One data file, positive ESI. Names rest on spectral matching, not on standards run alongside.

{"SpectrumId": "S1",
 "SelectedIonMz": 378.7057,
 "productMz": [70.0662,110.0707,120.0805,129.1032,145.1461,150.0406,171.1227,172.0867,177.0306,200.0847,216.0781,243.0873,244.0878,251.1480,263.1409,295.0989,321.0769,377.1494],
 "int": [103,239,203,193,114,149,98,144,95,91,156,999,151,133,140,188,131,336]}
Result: Unknown. Retention 3.3 min.

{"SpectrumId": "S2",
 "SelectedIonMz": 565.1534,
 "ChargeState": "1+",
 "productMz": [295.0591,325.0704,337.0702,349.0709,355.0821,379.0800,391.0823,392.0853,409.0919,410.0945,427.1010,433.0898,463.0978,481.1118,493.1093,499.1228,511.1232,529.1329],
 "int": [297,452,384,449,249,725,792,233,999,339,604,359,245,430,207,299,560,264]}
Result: Isoschaftoside, C26H28O14, [M+H]+, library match (level 2). SMILES O=c1cc(-c2ccc(O)cc2)oc2c(C3OC(CO)C(O)C(O)C3O)c(O)c(C3OCC(O)C(O)C3O)c(O)c12. Class: Flavonoids. Retention 3.6 min.
Peaks: 295.0591: C17H11O5+ | 325.0704: C18H13O6+ | 337.0702: C19H13O6+ | 391.0823: C15H19O12+ (C11H10O2 lost) | 427.1010: C22H19O9+ (C4H10O5 lost) | 433.0898: C24H17O8+ (C2H12O6 lost) | 463.0978: C25H19O9+ (CH10O5 lost) | 481.1118: C25H21O10+ (CH8O4 lost) | 493.1093: C26H21O10+ (H8O4 lost) | 499.1228: C25H23O11+ (CH6O3 lost) | 511.1232: C26H23O11+ (3 H2O lost) | 529.1329: C26H25O12+ (2 H2O lost)

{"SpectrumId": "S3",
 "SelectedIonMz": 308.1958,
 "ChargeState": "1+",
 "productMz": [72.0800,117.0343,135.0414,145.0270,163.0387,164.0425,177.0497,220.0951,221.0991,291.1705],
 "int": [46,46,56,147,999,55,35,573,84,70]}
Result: The ion is C16H26N3O3+. May be an in-source fragment. Retention 3.5 min.
Peaks: 72.0800: C4H10N+ | 145.0270: C9H5O2+ (C7H21N3O lost) | 163.0387: C9H7O3+ (C7H19N3 lost) | 220.0951: C12H14NO3+ (C4H12N2 lost) | 291.1705: C16H23N2O3+ (NH3 lost)

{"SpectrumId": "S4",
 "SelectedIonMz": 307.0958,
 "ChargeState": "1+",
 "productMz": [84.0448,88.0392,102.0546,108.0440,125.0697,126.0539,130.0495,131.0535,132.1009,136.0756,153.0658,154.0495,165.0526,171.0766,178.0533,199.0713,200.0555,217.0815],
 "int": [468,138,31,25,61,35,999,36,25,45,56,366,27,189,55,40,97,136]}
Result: The ion is C11H19N2O6S+. Class: Carboxylic acids and derivatives. Retention 0.4 min.
Peaks: 84.0448: C4H6NO+ | 88.0392: C3H6NO2+ | 125.0697: C6H9N2O+ (C5H10O5S lost) | 130.0495: C5H8NO3+ (C6H11NO3S lost) | 136.0756: C8H10NO+ (C3H9NO5S lost) | 153.0658: C7H9N2O2+ (C4H10O4S lost) | 154.0495: C7H8NO3+ (C4H11NO3S lost) | 171.0766: C7H11N2O3+ (C4H8O3S lost) | 178.0533: C6H12NO3S+ (C5H7NO3 lost) | 199.0713: C8H11N2O4+ (C3H8O2S lost) | 200.0555: C8H10NO5+ (C3H9NOS lost) | 217.0815: C8H13N2O5+ (C3H6OS lost)
Chance of each structure for C11H18N2O6S [M+H]+: Glutamyl-S-(C3H5)-Cysteine sulfoxide, CC=C[S+]([O-])CC(NC(=O)CCC(N)C(=O)O)C(=O)O: 0.26 | none of these: 0.74

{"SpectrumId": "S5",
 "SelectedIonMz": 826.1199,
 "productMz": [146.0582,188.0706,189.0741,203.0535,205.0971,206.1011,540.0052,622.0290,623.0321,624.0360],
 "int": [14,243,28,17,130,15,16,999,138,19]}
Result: No confident match or formula. Retention 0.9 min.

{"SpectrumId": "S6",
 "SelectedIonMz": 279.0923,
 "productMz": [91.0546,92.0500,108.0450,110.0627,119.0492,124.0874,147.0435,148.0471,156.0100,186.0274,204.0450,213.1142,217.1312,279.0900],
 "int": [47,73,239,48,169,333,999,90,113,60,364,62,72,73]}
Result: No confident match or formula. Retention 2.9 min.

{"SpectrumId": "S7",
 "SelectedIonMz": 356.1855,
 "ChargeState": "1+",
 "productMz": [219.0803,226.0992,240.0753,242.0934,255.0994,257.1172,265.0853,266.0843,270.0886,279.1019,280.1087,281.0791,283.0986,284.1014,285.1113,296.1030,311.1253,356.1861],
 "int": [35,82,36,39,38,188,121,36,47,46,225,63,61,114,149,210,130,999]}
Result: The ion is C21H26NO4+. Retention 3.4 min.
Peaks: 240.0753: C15H12O3+• | 242.0934: C18H12N+ (C3H14O4 lost) | 255.0994: C16H15O3+ (C5H11NO lost) | 257.1172: C16H17O3+ (C5H9NO lost) | 270.0886: C16H14O4+• | 279.1019: C18H15O3+ (C3H11NO lost) | 280.1087: C18H16O3+• | 284.1014: C17H16O4+• | 285.1113: C17H17O4+ (C4H9N lost) | 296.1030: C18H16O4+• | 311.1253: C19H19O4+ (C2H7N lost) | 356.1861: C21H26NO4+ precursor

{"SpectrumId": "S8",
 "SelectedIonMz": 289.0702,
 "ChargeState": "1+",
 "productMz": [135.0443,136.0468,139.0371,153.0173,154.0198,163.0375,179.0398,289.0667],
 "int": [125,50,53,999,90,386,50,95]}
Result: Neutral formula C15H12O6 ([M+H]+); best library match Eriodictyol, SMILES O=C1CC(c2ccc(O)c(O)c2)Oc2cc(O)cc(O)c21. Alternative with the same formula: 3-(3,4-Dihydroxyphenyl)-1-(2,4,6-trihydroxyphenyl)prop-2-en-1-one (O=C(C=Cc1ccc(O)c(O)c1)c1c(O)cc(O)cc1O). (Phenylpropanoids and polyketides / Flavonoids). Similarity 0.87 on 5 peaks. Retention 3.4 min.
Peaks: 135.0443: C8H7O2+ (C7H6O4 lost) | 139.0371: C7H7O3+ (C8H6O3 lost) | 153.0173: C7H5O4+ (C8H8O2 lost) | 163.0375: C9H7O3+ (C6H6O3 lost) | 289.0667: C15H13O6+ precursor

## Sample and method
Source given for the study: food metagenome
MS platform: maXis
Study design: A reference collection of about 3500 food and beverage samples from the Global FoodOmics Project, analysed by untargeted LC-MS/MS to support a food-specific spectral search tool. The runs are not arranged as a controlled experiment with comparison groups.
Extract: ethanol
Method: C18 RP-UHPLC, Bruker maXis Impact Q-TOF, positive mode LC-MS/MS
Material: food and beverage
Project: Global Foodomics dataset 3500
Accession: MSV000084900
